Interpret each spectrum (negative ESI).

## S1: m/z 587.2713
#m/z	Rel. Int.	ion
60.9931	173	CHO3-
88.9881	999	C2HO4-
89.0245	99	C3H5O3-
122.0373	61
125.0247	56	C6H5O3-
149.0247	120	C8H5O3-
150.0325	297	C8H6O3-•
165.0559	364	C9H9O3-
169.0141	45	C7H5O5-
181.0507	48	C9H9O4-
195.0665	223	C10H11O4-
196.0737	54
211.0974	46	C11H15O4-
539.2300	80
Result: Best ion formula, uncertain: C28H43O13-. Energy setting: 27.5.

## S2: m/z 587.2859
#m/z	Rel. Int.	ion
85.0660	57	C5H9O-
109.0662	50	C7H9O-
111.0453	264	C6H7O2-
165.0921	91	C10H13O2-
177.0923	129	C11H13O2-
181.0871	296	C10H13O3-
195.1027	108	C11H15O3-
208.0741	91
209.0824	66	C11H13O4-
247.0973	127	C14H15O4-
265.1080	63	C14H17O5-
351.1449	999	C18H23O7-
352.1490	58
405.1924	360	C22H29O7- loss of C10H14O3
Result: The ion is C32H43O10-. Energy setting: 27.5.

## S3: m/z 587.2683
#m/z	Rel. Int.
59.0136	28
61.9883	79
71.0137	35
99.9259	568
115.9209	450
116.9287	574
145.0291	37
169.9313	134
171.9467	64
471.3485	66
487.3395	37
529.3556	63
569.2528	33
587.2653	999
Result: No confident match or formula. Energy setting: 27.5.

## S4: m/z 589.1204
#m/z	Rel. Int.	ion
107.0140	136
108.0219	59
111.0088	49	C5H3O3-
123.0089	101
123.0453	45	C7H7O2-
125.0246	685	C6H5O3-
139.0037	54
140.0117	48
151.0039	83
168.0066	65
169.0144	728	C7H5O5-
313.0565	124	C13H13O9-
437.1088	302	C20H21O11- loss of C7H4O4
589.1201	999	C27H25O15- (precursor)
Result: Likely formula C27H26O15 ([M-H]-, ion C27H25O15-). Energy setting: 27.5.

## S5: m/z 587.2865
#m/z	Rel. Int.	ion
85.0659	46	C5H9O-
111.0453	213	C6H7O2-
113.0973	45	C7H13O-
121.0662	49	C8H9O-
165.0922	102	C10H13O2-
177.0923	102	C11H13O2-
181.0871	306	C10H13O3-
195.1024	75	C11H15O3-
208.0745	79
209.0826	84	C11H13O4-
247.0973	65	C14H15O4-
351.1451	999	C18H23O7-
352.1478	61
405.1921	207	C22H29O7- loss of C10H14O3
Result: The ion is C32H43O10-. Energy setting: 27.5.

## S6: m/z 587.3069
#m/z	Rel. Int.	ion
61.9884	120
83.0503	132	C5H7O-
97.0658	139	C6H9O-
99.9258	218
111.0817	550	C7H11O-
115.9209	566
116.9287	96
125.0973	999	C8H13O-
173.0819	425	C8H13O4-
187.0977	760	C9H15O4-
261.1336	99
417.2129	269	C20H33O9- loss of C9H14O3
431.2297	116	C21H35O9- loss of C8H12O3
587.3112	860	C29H47O12- (precursor)
Result: The ion is C29H47O12-. Energy setting: 27.5.

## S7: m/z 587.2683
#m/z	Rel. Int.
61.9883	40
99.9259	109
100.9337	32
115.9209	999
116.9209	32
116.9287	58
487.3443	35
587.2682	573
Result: Unknown. Energy setting: 27.5.

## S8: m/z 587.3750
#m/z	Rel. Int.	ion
70.9965	13
133.0298	147	C8H5O2-
134.0373	26
135.0451	41	C8H7O2-
137.0240	32	C7H5O3-
139.0405	13
161.0246	393	C9H5O3-
178.0273	11
179.0347	14
474.7746	9
535.6288	9
587.3744	999	C38H51O5- (precursor)
Result: Likely formula C38H52O5 ([M-H]-, ion C38H51O5-). Energy setting: 27.5.

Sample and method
Organism listed for the study: Callistemon rigidus
MS platform: Q Exactive
Data set: Reference metabolome of Callistemon rigidus, several tissues, redundant spectra removed
